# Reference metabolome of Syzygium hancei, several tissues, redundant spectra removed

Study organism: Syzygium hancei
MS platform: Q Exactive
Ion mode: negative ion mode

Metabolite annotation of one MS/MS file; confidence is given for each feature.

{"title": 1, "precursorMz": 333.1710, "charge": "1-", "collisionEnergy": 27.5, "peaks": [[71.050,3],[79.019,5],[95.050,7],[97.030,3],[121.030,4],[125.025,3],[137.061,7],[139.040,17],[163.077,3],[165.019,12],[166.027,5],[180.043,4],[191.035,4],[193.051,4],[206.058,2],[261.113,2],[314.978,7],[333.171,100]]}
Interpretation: Likely formula C19H26O5 ([M-H]-, ion C19H25O5-). Confidence 0.98.
Peaks:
  71.050 C4H7O-
  79.019 C5H3O-
  95.050 C6H7O-
  97.030 C5H5O2-
  121.030 C7H5O2-
  125.025 C6H5O3-
  137.061 C8H9O2-
  139.040 C7H7O3-
  163.077 C10H11O2-
  165.019 C8H5O4-
  166.027 C8H6O4-•
  180.043 C9H8O4-•
  191.035 C10H7O4-
  193.051 C10H9O4-
  206.058 C11H10O4-•
  261.113 C15H17O4-
  333.171 C19H25O5- (precursor)

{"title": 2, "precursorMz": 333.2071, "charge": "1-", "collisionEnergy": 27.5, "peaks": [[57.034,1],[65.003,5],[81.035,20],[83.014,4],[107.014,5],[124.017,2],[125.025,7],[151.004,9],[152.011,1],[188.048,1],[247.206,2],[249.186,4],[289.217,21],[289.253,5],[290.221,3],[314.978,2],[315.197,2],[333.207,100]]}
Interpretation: Composition C20H29O4-; not identified further. Likely class: Organooxygen compounds. Confidence 1.00.
Peaks:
  57.034 C3H5O-
  65.003 C4HO-
  81.035 C5H5O-
  83.014 C4H3O2-
  125.025 C6H5O3-
  247.206 C17H27O-
  249.186 C16H25O2-
  289.217 C19H29O2-
  315.197 C20H27O3-
  333.207 C20H29O4- (precursor)

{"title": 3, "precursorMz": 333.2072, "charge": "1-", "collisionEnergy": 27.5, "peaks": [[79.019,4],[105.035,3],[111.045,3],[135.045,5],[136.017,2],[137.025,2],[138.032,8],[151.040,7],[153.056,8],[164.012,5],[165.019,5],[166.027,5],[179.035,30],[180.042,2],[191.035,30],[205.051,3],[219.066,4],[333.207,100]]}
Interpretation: Composition C20H29O4-; not identified further. Confidence 0.99.
Peaks:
  79.019 C5H3O-
  105.035 C7H5O-
  111.045 C6H7O2-
  135.045 C8H7O2-
  137.025 C7H5O3-
  138.032 C7H6O3-•
  151.040 C8H7O3-
  153.056 C8H9O3-
  165.019 C8H5O4-
  166.027 C8H6O4-•
  179.035 C9H7O4-
  191.035 C10H7O4-
  205.051 C11H9O4-
  219.066 C12H11O4-
  333.207 C20H29O4- (precursor)

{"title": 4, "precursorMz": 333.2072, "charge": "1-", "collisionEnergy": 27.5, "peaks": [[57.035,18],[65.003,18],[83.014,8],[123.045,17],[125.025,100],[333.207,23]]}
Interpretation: Composition C20H29O4-; not identified further. Confidence 1.00.
Peaks:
  57.035 C3H5O-
  65.003 C4HO-
  83.014 C4H3O2-
  123.045 C7H7O2-
  125.025 C6H5O3-
  333.207 C20H29O4- (precursor)

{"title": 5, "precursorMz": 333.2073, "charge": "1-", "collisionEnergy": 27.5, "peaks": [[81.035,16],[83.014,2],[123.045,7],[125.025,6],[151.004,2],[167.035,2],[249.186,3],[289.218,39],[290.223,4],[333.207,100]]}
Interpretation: Composition C20H29O4-; not identified further. Likely class: Organooxygen compounds. Confidence 1.00.
Peaks:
  81.035 C5H5O-
  83.014 C4H3O2-
  123.045 C7H7O2-
  125.025 C6H5O3-
  167.035 C8H7O4-
  249.186 C16H25O2-
  289.218 C19H29O2-
  333.207 C20H29O4- (precursor)

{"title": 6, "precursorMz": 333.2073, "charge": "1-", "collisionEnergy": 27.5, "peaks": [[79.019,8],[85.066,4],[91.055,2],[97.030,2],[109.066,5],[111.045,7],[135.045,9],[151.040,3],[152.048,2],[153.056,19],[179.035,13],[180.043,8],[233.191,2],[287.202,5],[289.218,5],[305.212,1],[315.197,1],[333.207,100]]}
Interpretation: Composition C20H29O4-; not identified further. Confidence 1.00.
Peaks:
  79.019 C5H3O-
  85.066 C5H9O-
  91.055 C7H7-
  97.030 C5H5O2-
  109.066 C7H9O-
  111.045 C6H7O2-
  135.045 C8H7O2-
  151.040 C8H7O3-
  153.056 C8H9O3-
  179.035 C9H7O4-
  180.043 C9H8O4-•
  233.191 C16H25O-
  287.202 C19H27O2-
  289.218 C19H29O2-
  305.212 C19H29O3-
  315.197 C20H27O3-
  333.207 C20H29O4- (precursor)

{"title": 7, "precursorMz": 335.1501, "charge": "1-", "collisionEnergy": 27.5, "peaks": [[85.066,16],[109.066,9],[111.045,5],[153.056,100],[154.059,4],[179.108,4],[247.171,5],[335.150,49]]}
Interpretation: Composition C18H23O6-; not identified further. Confidence 1.00.
Peaks:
  85.066 C5H9O-
  109.066 C7H9O-
  111.045 C6H7O2-
  153.056 C8H9O3-
  179.108 C11H15O2-
  247.171 C16H23O2-
  335.150 C18H23O6- (precursor)

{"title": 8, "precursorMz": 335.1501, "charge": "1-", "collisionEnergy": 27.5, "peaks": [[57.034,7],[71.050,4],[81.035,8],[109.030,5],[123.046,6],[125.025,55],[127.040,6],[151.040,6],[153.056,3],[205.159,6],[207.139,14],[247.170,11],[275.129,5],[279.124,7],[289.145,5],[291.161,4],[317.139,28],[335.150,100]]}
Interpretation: Composition C18H23O6-; not identified further. Confidence 1.00.
Peaks:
  57.034 C3H5O-
  71.050 C4H7O-
  81.035 C5H5O-
  109.030 C6H5O2-
  123.046 C7H7O2-
  125.025 C6H5O3-
  127.040 C6H7O3-
  151.040 C8H7O3-
  153.056 C8H9O3-
  207.139 C13H19O2-
  247.170 C16H23O2-
  275.129 C16H19O4-
  279.124 C15H19O5-
  289.145 C17H21O4-
  291.161 C17H23O4-
  317.139 C18H21O5-
  335.150 C18H23O6- (precursor)

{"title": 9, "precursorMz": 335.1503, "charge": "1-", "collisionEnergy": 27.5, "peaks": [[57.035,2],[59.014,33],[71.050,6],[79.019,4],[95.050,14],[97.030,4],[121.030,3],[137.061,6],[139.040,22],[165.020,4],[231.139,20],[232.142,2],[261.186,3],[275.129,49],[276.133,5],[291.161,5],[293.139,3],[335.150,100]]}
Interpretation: Composition C18H23O6-; not identified further. Confidence 1.00.
Peaks:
  57.035 C3H5O-
  59.014 C2H3O2-
  71.050 C4H7O-
  79.019 C5H3O-
  95.050 C6H7O-
  97.030 C5H5O2-
  121.030 C7H5O2-
  137.061 C8H9O2-
  139.040 C7H7O3-
  165.020 C8H5O4-
  231.139 C15H19O2-
  275.129 C16H19O4-
  291.161 C17H23O4-
  293.139 C16H21O5-
  335.150 C18H23O6- (precursor)

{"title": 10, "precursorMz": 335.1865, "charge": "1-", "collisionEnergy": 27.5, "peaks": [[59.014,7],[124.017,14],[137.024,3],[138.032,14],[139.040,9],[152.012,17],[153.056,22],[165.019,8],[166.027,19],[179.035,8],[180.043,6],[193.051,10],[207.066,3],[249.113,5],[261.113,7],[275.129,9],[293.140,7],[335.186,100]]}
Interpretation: Composition C19H27O5-; not identified further. Confidence 0.99.
Peaks:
  59.014 C2H3O2-
  124.017 C6H4O3-•
  137.024 C7H5O3-
  138.032 C7H6O3-•
  139.040 C7H7O3-
  152.012 C7H4O4-•
  153.056 C8H9O3-
  165.019 C8H5O4-
  166.027 C8H6O4-•
  179.035 C9H7O4-
  180.043 C9H8O4-•
  193.051 C10H9O4-
  207.066 C11H11O4-
  249.113 C14H17O4-
  261.113 C15H17O4-
  275.129 C16H19O4-
  293.140 C16H21O5-
  335.186 C19H27O5- (precursor)

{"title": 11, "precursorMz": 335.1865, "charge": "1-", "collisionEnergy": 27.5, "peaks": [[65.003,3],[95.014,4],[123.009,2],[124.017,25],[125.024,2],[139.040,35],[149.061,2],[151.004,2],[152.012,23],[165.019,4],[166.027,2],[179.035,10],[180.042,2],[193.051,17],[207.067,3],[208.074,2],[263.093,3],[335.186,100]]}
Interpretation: Composition C19H27O5-; not identified further. Confidence 1.00.
Peaks:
  65.003 C4HO-
  95.014 C5H3O2-
  124.017 C6H4O3-•
  125.024 C6H5O3-
  139.040 C7H7O3-
  149.061 C9H9O2-
  152.012 C7H4O4-•
  165.019 C8H5O4-
  179.035 C9H7O4-
  193.051 C10H9O4-
  207.067 C11H11O4-
  263.093 C14H15O5-
  335.186 C19H27O5- (precursor)

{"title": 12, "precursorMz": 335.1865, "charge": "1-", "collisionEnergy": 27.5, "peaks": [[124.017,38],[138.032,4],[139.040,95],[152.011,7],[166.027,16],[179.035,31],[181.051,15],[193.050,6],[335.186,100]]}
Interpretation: Composition C19H27O5-; not identified further. Confidence 1.00.
Peaks:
  124.017 C6H4O3-•
  139.040 C7H7O3-
  166.027 C8H6O4-•
  179.035 C9H7O4-
  181.051 C9H9O4-
  193.050 C10H9O4-
  335.186 C19H27O5- (precursor)

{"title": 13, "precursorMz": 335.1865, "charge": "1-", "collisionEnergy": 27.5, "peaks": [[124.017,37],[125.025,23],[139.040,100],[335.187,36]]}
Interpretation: Composition C19H27O5-; not identified further. Confidence 1.00.
Peaks:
  124.017 C6H4O3-•
  125.025 C6H5O3-
  139.040 C7H7O3-
  335.187 C19H27O5- (precursor)

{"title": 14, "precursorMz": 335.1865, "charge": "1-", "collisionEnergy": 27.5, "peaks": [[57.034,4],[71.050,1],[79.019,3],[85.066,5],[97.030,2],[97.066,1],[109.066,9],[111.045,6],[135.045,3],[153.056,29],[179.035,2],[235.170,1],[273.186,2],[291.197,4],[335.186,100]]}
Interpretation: Composition C19H27O5-; not identified further. Confidence 1.00.
Peaks:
  57.034 C3H5O-
  71.050 C4H7O-
  79.019 C5H3O-
  85.066 C5H9O-
  97.030 C5H5O2-
  97.066 C6H9O-
  109.066 C7H9O-
  111.045 C6H7O2-
  135.045 C8H7O2-
  153.056 C8H9O3-
  179.035 C9H7O4-
  235.170 C15H23O2-
  273.186 C18H25O2-
  291.197 C18H27O3-
  335.186 C19H27O5- (precursor)

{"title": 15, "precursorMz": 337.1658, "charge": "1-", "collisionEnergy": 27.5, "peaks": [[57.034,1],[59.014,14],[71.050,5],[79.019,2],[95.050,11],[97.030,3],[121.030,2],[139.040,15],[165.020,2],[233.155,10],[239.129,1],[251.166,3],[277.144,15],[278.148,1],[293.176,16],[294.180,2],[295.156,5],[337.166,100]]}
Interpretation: Composition C18H25O6-; not identified further. Confidence 1.00.
Peaks:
  57.034 C3H5O-
  59.014 C2H3O2-
  71.050 C4H7O-
  79.019 C5H3O-
  95.050 C6H7O-
  97.030 C5H5O2-
  121.030 C7H5O2-
  139.040 C7H7O3-
  165.020 C8H5O4-
  233.155 C15H21O2-
  239.129 C13H19O4-
  251.166 C15H23O3-
  277.144 C16H21O4-
  293.176 C17H25O4-
  295.156 C16H23O5-
  337.166 C18H25O6- (precursor)

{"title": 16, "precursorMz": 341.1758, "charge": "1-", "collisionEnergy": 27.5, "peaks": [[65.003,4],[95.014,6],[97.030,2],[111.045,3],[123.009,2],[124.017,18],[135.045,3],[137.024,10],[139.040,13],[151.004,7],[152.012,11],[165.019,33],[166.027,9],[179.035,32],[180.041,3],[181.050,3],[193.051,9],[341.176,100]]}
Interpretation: Likely formula C21H26O4 ([M-H]-, ion C21H25O4-). Confidence 0.99.
Peaks:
  65.003 C4HO-
  95.014 C5H3O2-
  97.030 C5H5O2-
  111.045 C6H7O2-
  124.017 C6H4O3-•
  135.045 C8H7O2-
  137.024 C7H5O3-
  139.040 C7H7O3-
  152.012 C7H4O4-•
  165.019 C8H5O4-
  166.027 C8H6O4-•
  179.035 C9H7O4-
  181.050 C9H9O4-
  193.051 C10H9O4-
  341.176 C21H25O4- (precursor)

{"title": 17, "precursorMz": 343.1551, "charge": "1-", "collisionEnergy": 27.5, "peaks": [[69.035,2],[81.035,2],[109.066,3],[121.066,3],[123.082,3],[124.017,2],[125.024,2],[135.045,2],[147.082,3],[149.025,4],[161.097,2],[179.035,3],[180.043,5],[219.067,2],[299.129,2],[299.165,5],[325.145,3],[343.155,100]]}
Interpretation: Likely formula C20H24O5 ([M-H]-, ion C20H23O5-). Confidence 0.98.
Peaks:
  69.035 C4H5O-
  81.035 C5H5O-
  109.066 C7H9O-
  121.066 C8H9O-
  123.082 C8H11O-
  124.017 C6H4O3-•
  125.024 C6H5O3-
  135.045 C8H7O2-
  147.082 C10H11O-
  149.025 C8H5O3-
  161.097 C11H13O-
  179.035 C9H7O4-
  180.043 C9H8O4-•
  219.067 C12H11O4-
  299.129 C18H19O4-
  299.165 C19H23O3-
  325.145 C20H21O4-
  343.155 C20H23O5- (precursor)

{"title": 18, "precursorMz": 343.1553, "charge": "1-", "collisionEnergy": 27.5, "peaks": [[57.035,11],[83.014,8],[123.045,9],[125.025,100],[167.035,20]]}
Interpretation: Likely formula C20H24O5 ([M-H]-, ion C20H23O5-). Confidence 0.98.
Peaks:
  57.035 C3H5O-
  83.014 C4H3O2-
  123.045 C7H7O2-
  125.025 C6H5O3-
  167.035 C8H7O4-

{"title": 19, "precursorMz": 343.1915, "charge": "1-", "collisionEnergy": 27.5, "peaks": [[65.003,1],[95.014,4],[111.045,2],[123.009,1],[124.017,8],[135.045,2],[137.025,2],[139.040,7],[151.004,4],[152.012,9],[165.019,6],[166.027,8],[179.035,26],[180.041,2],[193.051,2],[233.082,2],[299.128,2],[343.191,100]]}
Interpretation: Likely formula C21H28O4 ([M-H]-, ion C21H27O4-). Confidence 0.99.
Peaks:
  65.003 C4HO-
  95.014 C5H3O2-
  111.045 C6H7O2-
  124.017 C6H4O3-•
  135.045 C8H7O2-
  137.025 C7H5O3-
  139.040 C7H7O3-
  152.012 C7H4O4-•
  165.019 C8H5O4-
  166.027 C8H6O4-•
  179.035 C9H7O4-
  193.051 C10H9O4-
  233.082 C13H13O4-
  343.191 C21H27O4- (precursor)

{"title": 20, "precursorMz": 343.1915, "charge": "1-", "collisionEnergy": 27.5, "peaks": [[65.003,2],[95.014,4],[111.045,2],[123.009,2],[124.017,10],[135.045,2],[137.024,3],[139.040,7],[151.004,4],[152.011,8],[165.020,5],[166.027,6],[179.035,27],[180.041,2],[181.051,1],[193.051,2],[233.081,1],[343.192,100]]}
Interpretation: Likely formula C21H28O4 ([M-H]-, ion C21H27O4-). Confidence 0.99.
Peaks:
  65.003 C4HO-
  95.014 C5H3O2-
  111.045 C6H7O2-
  124.017 C6H4O3-•
  135.045 C8H7O2-
  137.024 C7H5O3-
  139.040 C7H7O3-
  152.011 C7H4O4-•
  165.020 C8H5O4-
  166.027 C8H6O4-•
  179.035 C9H7O4-
  181.051 C9H9O4-
  193.051 C10H9O4-
  343.192 C21H27O4- (precursor)

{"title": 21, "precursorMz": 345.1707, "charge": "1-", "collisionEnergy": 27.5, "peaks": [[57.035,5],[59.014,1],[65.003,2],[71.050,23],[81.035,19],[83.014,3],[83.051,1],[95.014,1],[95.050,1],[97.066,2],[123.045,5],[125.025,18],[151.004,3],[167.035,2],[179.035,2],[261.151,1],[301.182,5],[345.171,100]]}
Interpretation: Likely formula C20H26O5 ([M-H]-, ion C20H25O5-). Confidence 0.98.
Peaks:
  57.035 C3H5O-
  59.014 C2H3O2-
  65.003 C4HO-
  71.050 C4H7O-
  81.035 C5H5O-
  83.014 C4H3O2-
  83.051 C5H7O-
  95.014 C5H3O2-
  95.050 C6H7O-
  97.066 C6H9O-
  123.045 C7H7O2-
  125.025 C6H5O3-
  167.035 C8H7O4-
  179.035 C9H7O4-
  261.151 C16H21O3-
  301.182 C19H25O3-
  345.171 C20H25O5- (precursor)

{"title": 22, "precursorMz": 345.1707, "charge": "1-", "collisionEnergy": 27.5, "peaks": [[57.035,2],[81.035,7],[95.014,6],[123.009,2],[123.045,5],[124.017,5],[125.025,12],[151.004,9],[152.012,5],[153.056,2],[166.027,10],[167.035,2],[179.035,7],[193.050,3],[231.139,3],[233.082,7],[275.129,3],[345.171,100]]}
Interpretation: Likely formula C20H26O5 ([M-H]-, ion C20H25O5-). Confidence 1.00.
Peaks:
  57.035 C3H5O-
  81.035 C5H5O-
  95.014 C5H3O2-
  123.045 C7H7O2-
  124.017 C6H4O3-•
  125.025 C6H5O3-
  152.012 C7H4O4-•
  153.056 C8H9O3-
  166.027 C8H6O4-•
  167.035 C8H7O4-
  179.035 C9H7O4-
  193.050 C10H9O4-
  231.139 C15H19O2-
  233.082 C13H13O4-
  275.129 C16H19O4-
  345.171 C20H25O5- (precursor)

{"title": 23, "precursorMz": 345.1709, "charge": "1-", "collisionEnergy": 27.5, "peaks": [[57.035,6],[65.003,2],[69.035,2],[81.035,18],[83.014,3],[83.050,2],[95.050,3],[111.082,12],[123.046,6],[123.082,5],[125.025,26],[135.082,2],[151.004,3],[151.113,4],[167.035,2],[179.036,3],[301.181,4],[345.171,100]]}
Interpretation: Likely formula C20H26O5 ([M-H]-, ion C20H25O5-). Confidence 0.98.
Peaks:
  57.035 C3H5O-
  65.003 C4HO-
  69.035 C4H5O-
  81.035 C5H5O-
  83.014 C4H3O2-
  83.050 C5H7O-
  95.050 C6H7O-
  111.082 C7H11O-
  123.046 C7H7O2-
  123.082 C8H11O-
  125.025 C6H5O3-
  135.082 C9H11O-
  151.113 C10H15O-
  167.035 C8H7O4-
  179.036 C9H7O4-
  301.181 C19H25O3-
  345.171 C20H25O5- (precursor)

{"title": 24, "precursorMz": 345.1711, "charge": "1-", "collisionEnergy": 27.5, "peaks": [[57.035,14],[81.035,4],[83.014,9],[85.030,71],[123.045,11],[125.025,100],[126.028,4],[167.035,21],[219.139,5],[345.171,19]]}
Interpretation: Likely formula C20H26O5 ([M-H]-, ion C20H25O5-). Confidence 0.98.
Peaks:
  57.035 C3H5O-
  81.035 C5H5O-
  83.014 C4H3O2-
  85.030 C4H5O2-
  123.045 C7H7O2-
  125.025 C6H5O3-
  167.035 C8H7O4-
  219.139 C14H19O2-
  345.171 C20H25O5- (precursor)

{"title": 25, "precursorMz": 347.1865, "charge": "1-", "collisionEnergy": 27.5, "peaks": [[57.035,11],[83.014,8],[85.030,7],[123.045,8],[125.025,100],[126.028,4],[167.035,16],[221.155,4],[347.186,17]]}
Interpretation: Likely formula C20H28O5 ([M-H]-, ion C20H27O5-). Confidence 0.97.
Peaks:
  57.035 C3H5O-
  83.014 C4H3O2-
  85.030 C4H5O2-
  123.045 C7H7O2-
  125.025 C6H5O3-
  167.035 C8H7O4-
  221.155 C14H21O2-
  347.186 C20H27O5- (precursor)

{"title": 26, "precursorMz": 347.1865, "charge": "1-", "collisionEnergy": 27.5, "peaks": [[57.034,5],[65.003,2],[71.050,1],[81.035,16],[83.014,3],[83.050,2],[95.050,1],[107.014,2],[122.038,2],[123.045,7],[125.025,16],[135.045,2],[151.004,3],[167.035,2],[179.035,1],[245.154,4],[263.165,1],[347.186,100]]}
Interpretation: Likely formula C20H28O5 ([M-H]-, ion C20H27O5-). Confidence 0.99.
Peaks:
  57.034 C3H5O-
  65.003 C4HO-
  71.050 C4H7O-
  81.035 C5H5O-
  83.014 C4H3O2-
  83.050 C5H7O-
  95.050 C6H7O-
  122.038 C7H6O2-•
  123.045 C7H7O2-
  125.025 C6H5O3-
  135.045 C8H7O2-
  167.035 C8H7O4-
  179.035 C9H7O4-
  263.165 C16H23O3-
  347.186 C20H27O5- (precursor)

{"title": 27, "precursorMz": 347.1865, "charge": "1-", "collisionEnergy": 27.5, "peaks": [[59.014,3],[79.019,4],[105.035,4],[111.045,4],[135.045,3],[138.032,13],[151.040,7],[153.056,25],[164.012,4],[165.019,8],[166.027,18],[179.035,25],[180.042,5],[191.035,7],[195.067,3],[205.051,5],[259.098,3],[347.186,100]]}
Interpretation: Likely formula C20H28O5 ([M-H]-, ion C20H27O5-). Confidence 0.96.
Peaks:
  59.014 C2H3O2-
  79.019 C5H3O-
  105.035 C7H5O-
  111.045 C6H7O2-
  135.045 C8H7O2-
  138.032 C7H6O3-•
  151.040 C8H7O3-
  153.056 C8H9O3-
  165.019 C8H5O4-
  166.027 C8H6O4-•
  179.035 C9H7O4-
  180.042 C9H8O4-•
  191.035 C10H7O4-
  195.067 C10H11O4-
  205.051 C11H9O4-
  259.098 C15H15O4-
  347.186 C20H27O5- (precursor)

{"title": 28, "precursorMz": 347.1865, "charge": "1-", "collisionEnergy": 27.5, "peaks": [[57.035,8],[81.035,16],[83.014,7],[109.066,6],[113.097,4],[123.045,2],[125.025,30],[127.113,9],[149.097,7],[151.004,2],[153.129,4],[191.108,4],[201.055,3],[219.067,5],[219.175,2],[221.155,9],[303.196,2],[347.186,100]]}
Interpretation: Composition C20H27O5-; not identified further. Confidence 1.00.
Peaks:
  57.035 C3H5O-
  81.035 C5H5O-
  83.014 C4H3O2-
  109.066 C7H9O-
  113.097 C7H13O-
  123.045 C7H7O2-
  125.025 C6H5O3-
  127.113 C8H15O-
  149.097 C10H13O-
  153.129 C10H17O-
  191.108 C12H15O2-
  201.055 C12H9O3-
  219.067 C12H11O4-
  219.175 C15H23O-
  221.155 C14H21O2-
  347.186 C20H27O5- (precursor)

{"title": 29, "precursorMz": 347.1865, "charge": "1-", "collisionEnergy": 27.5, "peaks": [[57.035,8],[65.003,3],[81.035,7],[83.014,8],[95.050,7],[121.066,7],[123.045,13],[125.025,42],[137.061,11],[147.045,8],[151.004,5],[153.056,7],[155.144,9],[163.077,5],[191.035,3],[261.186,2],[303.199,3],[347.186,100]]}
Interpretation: Likely formula C20H28O5 ([M-H]-, ion C20H27O5-). Confidence 0.99.
Peaks:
  57.035 C3H5O-
  65.003 C4HO-
  81.035 C5H5O-
  83.014 C4H3O2-
  95.050 C6H7O-
  121.066 C8H9O-
  123.045 C7H7O2-
  125.025 C6H5O3-
  137.061 C8H9O2-
  147.045 C9H7O2-
  153.056 C8H9O3-
  155.144 C10H19O-
  163.077 C10H11O2-
  191.035 C10H7O4-
  261.186 C17H25O2-
  347.186 C20H27O5- (precursor)
